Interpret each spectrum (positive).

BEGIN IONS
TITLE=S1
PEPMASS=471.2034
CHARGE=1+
95.0130 13 C5H3O2+
105.0704 10 C8H9+
133.0658 9 C9H9O+
161.0606 100 C10H9O2+
162.0637 10
187.0763 10 C12H11O2+
205.0510 13 C11H9O4+
213.0923 14 C14H13O2+
339.1974 7 C22H27O3+
367.1932 10 C23H27O4+
425.1979 71 C25H29O6+ (loss of CH2O2)
426.2020 21
427.2101 9
471.2038 16 precursor
END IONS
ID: Formula C26H30O8, ion [M+H]+. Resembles Limonin (CC1(C)OC2CC(=O)OCC23C1CC(=O)C1(C)C3CCC2(C)C(c3ccoc3)OC(=O)C3OC321) but not peak for peak; possibly an isomer. (Lipids and lipid-like molecules > Prenol lipids). tR 5.1 min.

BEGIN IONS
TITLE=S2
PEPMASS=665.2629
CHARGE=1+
203.0350 78 C11H7O4+
204.0381 9
333.1351 100 C18H21O6+
334.1386 20
335.1384 2
END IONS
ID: The ion is C36H41O12+. This ion alone may not settle the call. Estimated probability 0.92. tR 5.5 min.

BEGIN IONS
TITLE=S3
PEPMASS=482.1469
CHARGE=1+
244.0616 19 C13H10NO4+
245.0644 3
272.0569 100 C14H10NO5+
273.0612 22
274.0701 6
464.1364 11 C25H22NO8+ (loss of H2O)
465.1408 4
482.1475 22 precursor
END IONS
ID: Ion C25H24NO9+, likely [M+H]+ of C25H23NO9; structure open. Class: Benzodioxanes. Estimated probability 0.97. tR 5.3 min.

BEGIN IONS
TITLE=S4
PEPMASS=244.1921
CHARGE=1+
81.0707 25 C6H9+
83.0858 45 C6H11+
93.0697 26 C7H9+
95.0855 47 C7H11+
97.0655 29 C6H9O+
97.1016 31 C7H13+
107.0860 50 C8H11+
121.1026 40 C9H13+
138.1286 24 C9H16N+
163.1488 74 C12H19+ (loss of CH7NO3)
180.1762 100 C12H22N+ (loss of CH2O2 + H2O)
181.1591 29 C12H21O+ (loss of CH5NO2)
198.1875 23 C12H24NO+ (loss of CH2O2)
226.1821 34 C13H24NO2+ (loss of H2O)
END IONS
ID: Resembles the [M+H]+ spectrum of Brassylic acid (O=C(O)CCCCCCCCCCCC(=O)O, m/z 245.1747); the precursor differs by +HN -O. So [M+H]+ of C13H25NO3. The scaffold is a hypothesis. tR 4.7 min.

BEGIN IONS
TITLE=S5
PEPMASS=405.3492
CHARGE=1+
84.0811 4
93.0714 2
95.0859 3
121.1015 2
318.2801 100 C21H36NO+ (loss of C4H9NO)
319.2846 19
387.3421 11
388.3242 63 C25H42NO2+ (loss of NH3)
389.3276 16
END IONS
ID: The ion is C25H45N2O2+. Estimated probability 0.99. tR 6.2 min.

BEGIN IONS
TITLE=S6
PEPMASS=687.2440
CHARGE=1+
203.0355 8 C11H7O4+
204.0384 3
231.0286 2
233.0459 2
333.1341 12
334.1376 10
335.1396 7 C23H20NaO+
355.1174 100
356.1206 23
357.1218 3
373.1273 22
374.1324 5
END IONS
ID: The ion is C36H40NaO12+. Class: Benzene and substituted derivatives. Estimated probability 0.94. tR 5.5 min.

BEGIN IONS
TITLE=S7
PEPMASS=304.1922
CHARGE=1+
160.0772 6 C10H10NO+
183.0693 3
198.0926 94
199.0963 11
212.1451 3
216.1031 100 C13H14NO2+ (loss of C5H12O)
217.1063 12
224.1086 3
226.1238 6 C15H16NO+ (loss of C3H10O2)
238.1248 3
254.1552 83 C17H20NO+ (loss of CH6O2)
255.1587 14
272.1656 32 C17H22NO2+ (loss of CH4O)
273.1690 5
END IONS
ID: The ion is C18H26NO3+. Estimated probability 0.93. tR 6.3 min.

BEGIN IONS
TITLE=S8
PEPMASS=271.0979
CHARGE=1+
129.0342 3
131.0491 9 C9H7O+
147.0447 64 C9H7O2+
148.0480 6
157.0294 7
159.0451 7 C10H7O2+
175.0398 19 C10H7O3+ (loss of C6H8O)
176.0431 2
185.0237 4
202.0275 3
203.0346 100 C11H7O4+ (loss of C5H8)
204.0384 9
END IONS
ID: The ion is C16H15O4+. Class: Coumarins and derivatives. Estimated probability 1.00. tR 5.9 min.

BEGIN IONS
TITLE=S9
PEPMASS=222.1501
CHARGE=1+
91.0544 30 C7H7+
105.0706 43 C8H9+
109.0644 36 C7H9O+
121.0660 80 C8H9O+
125.0604 46 C7H9O2+ (loss of C6H11N)
129.0717 31
131.0872 35 C10H11+ (loss of C3H9NO2)
135.0811 35 C9H11O+ (loss of C4H9NO)
135.1181 78 C10H15+ (loss of C3H5NO2)
137.0605 36 C8H9O2+ (loss of C5H11N)
144.0944 30 C11H12+•
145.1024 29 C11H13+ (loss of C2H7NO2)
159.1180 100 C12H15+ (loss of CH5NO2)
205.1238 61 C13H17O2+ (loss of NH3)
END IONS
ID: The ion is C13H20NO2+. Estimated probability 0.98. tR 4.9 min.

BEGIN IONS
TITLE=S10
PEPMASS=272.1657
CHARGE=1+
160.0761 5 C10H10NO+
172.0761 5 C11H10NO+
183.0675 14 C12H9NO+•
184.0666 4
198.0927 100 C13H12NO+ (loss of C4H10O)
199.0927 11
212.1427 4
215.0345 7
216.1033 22 C13H14NO2+ (loss of C4H8)
224.1105 9
226.1241 5 C15H16NO+ (loss of C2H6O)
238.1233 5 C16H16NO+ (loss of CH6O)
254.1554 55 C17H20NO+ (loss of H2O)
255.1559 9
END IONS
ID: The ion is C17H22NO2+. Estimated probability 1.00. tR 5.8 min.

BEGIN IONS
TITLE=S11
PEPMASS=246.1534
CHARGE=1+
58.9965 9
81.0699 15 C6H9+
83.0856 8 C6H11+
86.9908 21 C3H3OS+
87.0276 16 C4H7S+
88.0226 8 C3H6NS+
105.0014 11 C3H5O2S+
116.0527 13 C5H10NS+
142.1600 100 C9H20N+
143.1620 8
166.1588 7 C11H20N+ (loss of CH4O2S)
200.1473 34 C11H22NS+ (loss of CH2O2)
229.1269 19 C12H21O2S+ (loss of NH3)
246.1527 21 precursor
END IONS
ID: The ion is C12H24NO2S+. Class: Carboxylic acids and derivatives. Estimated probability 1.00. tR 4.8 min.

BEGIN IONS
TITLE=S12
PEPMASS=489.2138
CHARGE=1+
95.0135 17 C5H3O2+
95.0494 22 C6H7O+
145.1016 11 C11H13+
161.0603 100 C10H9O2+
165.0926 13 C10H13O2+
175.0762 13 C11H11O2+
187.0781 14
215.1058 13
319.1701 11 C22H23O2+
337.1804 16 C22H25O3+
353.1761 12 C22H25O4+
425.1962 15 C25H29O6+ (loss of CH2O2 + H2O)
443.2083 40 C25H31O7+ (loss of CH2O2)
444.2133 12
END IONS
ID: Ion C26H33O9+, likely [M+H]+ of C26H32O9; structure open. Estimated probability 0.98. tR 4.8 min.
Chance of each structure for C26H32O9 [M+H]+: isolimonoic acid, CC1(C)OCC2(C(O)CC(=O)O)C1CC(=O)C1(C)C2CCC2(C)C(c3ccoc3)OC(=O)C3OC321, p=0.07 | CC1(C)OC(CC(=O)O)C2(CO)C1CC(=O)C1(C)C2CCC2(C)C(c3ccoc3)OC(=O)C3OC321, p=0.06 | Ichangin, CC(C)(O)C1CC(=O)C2(C)C(CCC3(C)C(c4ccoc4)OC(=O)C4OC432)C12COC(=O)CC2O, p=0.05 | CC1(C)OC(=O)CC(O)C2(C)C1CC(=O)C1(C)C2C(O)CC2(C)C(c3ccoc3)OC(=O)C3OC321, p=0.04 | CC1(C)OCC2(C=CC(=O)O)C1C(O)C(O)C1(C)C2CCC2(C)C(c3ccoc3)OC(=O)C3OC321, p=0.03 | not listed, p=0.75

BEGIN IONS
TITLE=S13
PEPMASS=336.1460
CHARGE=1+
147.0451 3
157.0296 4
173.0244 12
185.0246 3
199.0396 5
199.0767 4 C13H11O2+
201.0194 40
202.0248 6
203.0350 100 C11H7O4+
204.0385 10
227.0717 7 C14H11O3+
241.0873 3
243.0674 3
269.0815 25 C16H13O4+ (loss of CH9NO2)
END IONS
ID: Ion C17H22NO6+, likely [M+NH4]+ of C17H18O6; structure open. Class: Coumarins and derivatives. Estimated probability 0.97. tR 4.7 min.
Chance of each structure for C17H18O6 [M+NH4]+: COC(C)(C)C(O)COc1c2occc2cc2ccc(=O)oc12, p=0.49 | not listed, p=0.51

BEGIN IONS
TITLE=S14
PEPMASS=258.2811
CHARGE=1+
58.0676 4
62.0618 1
85.1017 2 C6H13+
118.9202 2
128.1437 1
136.9310 5
154.9435 7
172.9535 4
190.9654 5
193.0504 2
228.9807 2
240.2702 33 C16H34N+ (loss of H2O)
241.2737 4
258.2812 100 precursor
END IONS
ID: Ion C16H36NO+, likely [M+H]+ of C16H35NO; structure open. Estimated probability 0.92. tR 6.4 min.

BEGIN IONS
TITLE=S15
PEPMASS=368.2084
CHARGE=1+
81.0709 7 C6H9+
95.0865 9 C7H11+
137.1332 15 C10H17+
166.0505 11 C8H8NO3+
196.0615 11 C9H10NO4+
214.0725 7 C9H12NO5+
232.0827 15 C9H14NO6+
252.1966 9 C15H26NO2+
262.1823 6 C16H24NO2+
280.1925 49 C16H26NO3+ (loss of C3H4O3)
281.1961 9
340.2143 100 C18H30NO5+ (loss of CO)
341.2161 16
368.2091 53 precursor
END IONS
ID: Ion formula probably C19H30NO6+. Estimated probability 0.86. tR 5.2 min.

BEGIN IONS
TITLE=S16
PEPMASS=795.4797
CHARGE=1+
342.1831 9 C19H24N3O3+
399.2055 6
456.2254 9
472.2585 8
541.3167 18
569.3108 26
570.3140 9
654.4007 16
655.4042 7
682.3959 46
683.3985 20
767.4849 19 C40H63N8O7+ (loss of CO)
768.4890 10
795.4800 100 precursor
END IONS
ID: Ion C41H63N8O8+, likely [M+H]+ of C41H62N8O8; structure open. Class: Carboxylic acids and derivatives. Estimated probability 1.00. tR 5.6 min.
Chance of each structure for C41H62N8O8 [M+H]+: CC(C)CC1N=C(O)C(CC(C)C)N=C(O)C(CC(C)C)N=C(O)CN=C(O)CN=C(O)C(Cc2ccccc2)N=C(O)C2CCCN2C(=O)C2CCCN2C1=O, p=0.20 | CCC(C)C1N=C(O)C(CC(C)C)N=C(O)C(CC(C)C)N=C(O)CN=C(O)CN=C(O)C(Cc2ccccc2)N=C(O)C2CCCN2C(=O)C2CCCN2C1=O (in silico), p=0.05 | CCC(C)C1N=C(O)C(CC(C)C)N=C(O)CN=C(O)CN=C(O)C(Cc2ccccc2)N=C(O)C2CCCN2C(=O)C2CCCN2C(=O)C(CC(C)C)N=C1O (in silico), p=0.05 | CCC(C)C1N=C(O)CN=C(O)CN=C(O)C(Cc2ccccc2)N=C(O)C2CCCN2C(=O)C2CCCN2C(=O)C(CC(C)C)N=C(O)C(CC(C)C)N=C1O (in silico), p=0.03 | not listed, p=0.67

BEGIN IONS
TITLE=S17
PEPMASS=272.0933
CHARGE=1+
201.0802 4
214.0509 7 C12H8NO3+ (loss of C3H6O)
228.0659 4
229.0741 19 C13H11NO3+•
230.0811 2
244.0971 4 C14H14NO3+ (loss of CO)
257.0699 99 C14H11NO4+•
258.0722 9
259.0757 3
272.0936 100 precursor
END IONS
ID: Ion C15H14NO4+, likely [M+H]+ of C15H13NO4; structure open. Estimated probability 0.97. tR 5.3 min.

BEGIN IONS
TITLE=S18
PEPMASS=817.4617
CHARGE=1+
184.0738 1
230.2499 1 C14H32NO+
335.2616 1
417.2191 6
417.7197 3
418.2206 1
789.4724 1 C40H62N8NaO7+ (loss of CO)
814.4578 1
814.9580 1
817.4633 100 precursor
END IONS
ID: Ion C41H62N8NaO8+, likely [M+Na]+ of C41H62N8O8; structure open. Class: Carboxylic acids and derivatives. This ion alone may not settle the call. Estimated probability 0.93. tR 5.7 min.

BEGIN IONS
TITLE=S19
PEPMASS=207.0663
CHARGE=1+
91.0548 15 C7H7+
121.0653 39 C8H9O+ (loss of C3H2O3)
135.0445 12 C8H7O2+ (loss of C3H4O2)
146.0369 9
148.0526 20 C9H8O2+•
149.0241 68 C8H5O3+ (loss of C3H6O)
151.0763 29 C9H11O2+ (loss of C2O2)
162.0321 15 C9H6O3+•
163.0400 49 C9H7O3+ (loss of C2H4O)
163.0765 18 C10H11O2+ (loss of CO2)
164.0477 81 C9H8O3+•
191.0349 15 C10H7O4+ (loss of CH4)
192.0428 100 C10H8O4+•
207.0665 96 precursor
END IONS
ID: C11H10O4, seen as [M+H]+. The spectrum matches Citropten, COc1cc(OC)c2ccc(=O)oc2c1 (MSI level 2). (Phenylpropanoids and polyketides / Coumarins and derivatives). tR 4.7 min.

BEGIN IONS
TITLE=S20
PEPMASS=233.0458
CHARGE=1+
106.0419 3
134.0369 11 C8H6O2+•
162.0323 13 C9H6O3+•
172.0166 6
173.0243 8
190.0269 6
218.0222 100 C11H6O5+•
219.0254 8
233.0457 13 precursor
END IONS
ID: The ion is C12H9O5+. Class: Coumarins and derivatives. Estimated probability 1.00. tR 6.1 min.

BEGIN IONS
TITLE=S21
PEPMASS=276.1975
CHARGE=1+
93.0703 8 C7H9+
118.0649 6 C8H8N+
120.0814 38 C8H10N+
132.0812 36 C9H10N+
135.1171 15 C10H15+
146.0976 25 C10H12N+
160.1126 6 C11H14N+
162.0910 15 C10H12NO+
174.0923 42 C11H12NO+
202.1605 100 C14H20N+ (loss of C3H6O2)
203.1642 12
230.1559 69 C15H20NO+ (loss of C2H6O)
231.1584 9
274.2764 9
END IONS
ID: The ion is C17H26NO2+. Estimated probability 0.99. tR 5.9 min.

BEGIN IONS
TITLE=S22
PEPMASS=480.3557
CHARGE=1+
135.1185 12 C10H15+
204.0886 23 C8H14NO5+
206.1036 100 C8H16NO5+
272.0575 44
282.2788 13 C18H36NO+
306.2802 10
324.2909 24
342.3038 26 C20H40NO3+
426.3217 20 C24H44NO5+ (loss of 3 H2O)
444.3354 37 C24H46NO6+ (loss of 2 H2O)
445.3376 11
462.3461 66 C24H48NO7+ (loss of H2O)
463.3499 23
480.3578 21 precursor
END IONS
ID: Ion C24H50NO8+, likely [M+H]+ of C24H49NO8; structure open. Estimated probability 0.92. tR 5.8 min.

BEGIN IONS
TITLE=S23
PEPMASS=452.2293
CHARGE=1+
198.0924 17 C13H12NO+
216.1030 71 C13H14NO2+
217.1056 10
246.1543 5
254.1552 74 C17H20NO+
255.1591 13
272.1656 100 C17H22NO2+
273.1683 22
290.1765 23 C17H24NO3+
291.1789 5
378.1567 3
398.1984 5 C23H28NO5+ (loss of 3 H2O)
416.2087 4
434.2210 6 C23H32NO7+ (loss of H2O)
END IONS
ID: Ion C23H34NO8+, likely [M+H]+ of C23H33NO8; structure open. Estimated probability 0.94. tR 4.8 min.

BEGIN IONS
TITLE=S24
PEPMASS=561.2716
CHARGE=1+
95.0131 21 C5H3O2+
161.0605 100 C10H9O2+
171.1191 19
187.0773 23 C12H11O2+
199.1132 33 C14H15O+
215.1081 21 C14H15O2+
227.1077 36 C15H15O2+
243.1036 22 C15H15O3+
245.1171 19 C15H17O3+
349.1827 23 C23H25O3+
351.1959 18 C23H27O3+
367.1934 23 C23H27O4+
369.2086 42 C23H29O4+
395.1855 20 C24H27O5+
END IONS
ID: Ion C30H41O10+, likely [M+H]+ of C30H40O10; structure open. Estimated probability 0.94. tR 6.0 min.

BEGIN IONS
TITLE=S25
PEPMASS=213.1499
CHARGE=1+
77.0395 15 C6H5+
79.0556 46 C6H7+
81.0707 49 C6H9+
91.0549 69 C7H7+
93.0711 96 C7H9+
95.0511 26
95.0859 100 C7H11+
97.0651 45 C6H9O+
105.0438 22
105.0712 26 C8H9+
107.0863 100 C8H11+
109.1016 47 C8H13+
119.0602 21
135.1178 50 C10H15+ (loss of C2H6O3)
END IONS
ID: Ion C12H21O3+, likely [M+H]+ of C12H20O3; structure open. Estimated probability 0.91. tR 5.2 min.

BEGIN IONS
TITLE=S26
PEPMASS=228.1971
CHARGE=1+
67.0559 15
79.0555 12 C6H7+
81.0702 54 C6H9+
83.0869 17 C6H11+
91.0529 7
93.0706 14 C7H9+
95.0862 100 C7H11+
96.0888 7
97.1013 8 C7H13+
109.1016 41 C8H13+
119.0861 5 C9H11+
121.1000 5
123.1183 12 C9H15+
175.1498 8 C13H19+ (loss of 2 H2O + NH3)
END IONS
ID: The ion is C13H26NO2+. Estimated probability 1.00. tR 5.1 min.

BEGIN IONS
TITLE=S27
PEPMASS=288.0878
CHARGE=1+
133.0653 8 C9H9O+
161.0606 16 C10H9O2+
201.0786 7
202.0280 3
216.0660 5 C12H10NO3+ (loss of C3H4O2)
216.1037 13 C13H14NO2+ (loss of C2O3)
230.0466 7 C12H8NO4+ (loss of C3H6O)
231.0533 3
245.0692 14 C13H11NO4+•
272.1647 3
273.0639 100 C14H11NO5+•
274.0666 14
275.0677 3
288.0872 91 precursor
END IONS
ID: Ion C15H14NO5+, likely [M+H]+ of C15H13NO5; structure open. Estimated probability 0.95. tR 4.8 min.

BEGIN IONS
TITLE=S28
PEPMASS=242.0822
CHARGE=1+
144.0808 1 C10H10N+ (loss of C4H2O3)
148.0390 2 C8H6NO2+ (loss of C6H6O)
168.0811 3 C12H10N+ (loss of C2H2O3)
172.0756 3 C11H10NO+ (loss of C3H2O2)
173.0849 2
181.0532 2
196.0758 5 C13H10NO+ (loss of CH2O2)
199.0629 2
200.0720 13 C12H10NO2+ (loss of C2H2O)
201.0750 1
214.0879 1
227.0593 34 C13H9NO3+•
228.0618 5
242.0824 100 precursor
END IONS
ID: Ion C14H12NO3+, likely [M+H]+ of C14H11NO3; structure open. Class: Quinolines and derivatives. Estimated probability 1.00. tR 4.7 min.
Chance of each structure for C14H11NO3 [M+H]+: 1,3-dihydroxy-N-methylacridone, Cn1c2ccccc2c(=O)c2c(O)cc(O)cc21, p=0.49 | 3,8-dihydroxy-5-methylphenanthridin-6-one, Cn1c(=O)c2cc(O)ccc2c2ccc(O)cc21, p=0.06 | 1,3-dihydroxy-8-methyl-10H-acridin-9-one, Cc1cccc2[nH]c3cc(O)cc(O)c3c(=O)c12, p=0.05 | not listed, p=0.40

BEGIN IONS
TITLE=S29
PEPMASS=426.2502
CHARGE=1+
154.0514 5 C7H8NO3+
161.1331 3
188.0570 5 C7H10NO5+
228.0870 12 C10H14NO5+
294.1346 5 C15H20NO5+
300.1010 5
312.1458 5 C15H22NO6+
362.1999 7 C20H28NO5+ (loss of C2H8O2)
380.2082 100 C20H30NO6+ (loss of C2H6O)
381.2123 21
382.2173 3
408.2387 19 C22H34NO6+ (loss of H2O)
409.2466 6
424.1983 4
END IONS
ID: Formula only (level 4): ion C22H36NO7+; adduct uncertain. tR 4.9 min.

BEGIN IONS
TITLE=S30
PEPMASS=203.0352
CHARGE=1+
91.0543 7
129.0337 10 C9H5O+ (loss of C2H2O3)
131.0493 9 C9H7O+ (loss of C2O3)
147.0449 100 C9H7O2+ (loss of C2O2)
148.0491 8
157.0310 4
159.0453 2
175.0399 13 C10H7O3+ (loss of CO)
203.0350 26 precursor
END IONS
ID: The ion is C11H7O4+. Class: Coumarins and derivatives. Estimated probability 1.00. tR 5.9 min.

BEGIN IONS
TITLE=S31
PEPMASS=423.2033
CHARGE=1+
109.1018 9 C8H13+
123.1176 12 C9H15+
127.0403 8 C6H7O3+
135.1174 16 C10H15+
139.0399 100 C7H7O3+
153.0553 8 C8H9O3+
177.0550 10 C10H9O3+
179.0719 32 C10H11O3+
181.0873 15 C10H13O3+
193.0871 26 C11H13O3+
205.0874 38 C12H13O3+
261.1499 82 C16H21O3+
262.1537 16
378.2287 8
END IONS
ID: The ion is C22H31O8+. Estimated probability 0.97. tR 5.0 min.

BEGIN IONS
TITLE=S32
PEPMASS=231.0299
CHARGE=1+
89.0393 10
91.0545 10
132.0212 19
134.0363 10
143.0137 16
145.0289 24 C9H5O2+ (loss of C3H2O3)
147.0447 10 C9H7O2+ (loss of C3O3)
160.0165 67
162.0319 11 C9H6O3+•
175.0401 94 C10H7O3+ (loss of C2O2)
188.0115 100
203.0348 65 C11H7O4+ (loss of CO)
218.0220 81 C11H6O5+•
231.0296 19 precursor
END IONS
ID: The ion is C12H7O5+. Estimated probability 0.95. tR 4.9 min.

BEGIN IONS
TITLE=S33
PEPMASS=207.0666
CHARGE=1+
91.0554 8
121.0647 25 C8H9O+ (loss of C3H2O3)
135.0438 9 C8H7O2+ (loss of C3H4O2)
146.0395 7
148.0520 9 C9H8O2+•
149.0245 45 C8H5O3+ (loss of C3H6O)
151.0766 22 C9H11O2+ (loss of C2O2)
162.0316 11 C9H6O3+•
163.0395 39 C9H7O3+ (loss of C2H4O)
163.0776 11
164.0479 54 C9H8O3+•
191.0333 13 C10H7O4+ (loss of CH4)
192.0425 74 C10H8O4+•
207.0671 100 precursor
END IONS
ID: Level 2: Citropten | C11H10O4 | [M+H]+ | COc1cc(OC)c2ccc(=O)oc2c1. Compound class: Coumarins and derivatives. tR 5.3 min.

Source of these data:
Source given for the study: food metagenome
MS platform: maXis
Preparation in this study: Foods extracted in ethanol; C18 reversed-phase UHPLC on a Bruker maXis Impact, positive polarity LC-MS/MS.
Run details: dose: 1x dilution; material: food; extract: ethanol; method: C18 RP-UHPLC, positive mode, maXis Impact
Data set: FOOD Project - Plate 1
Accession: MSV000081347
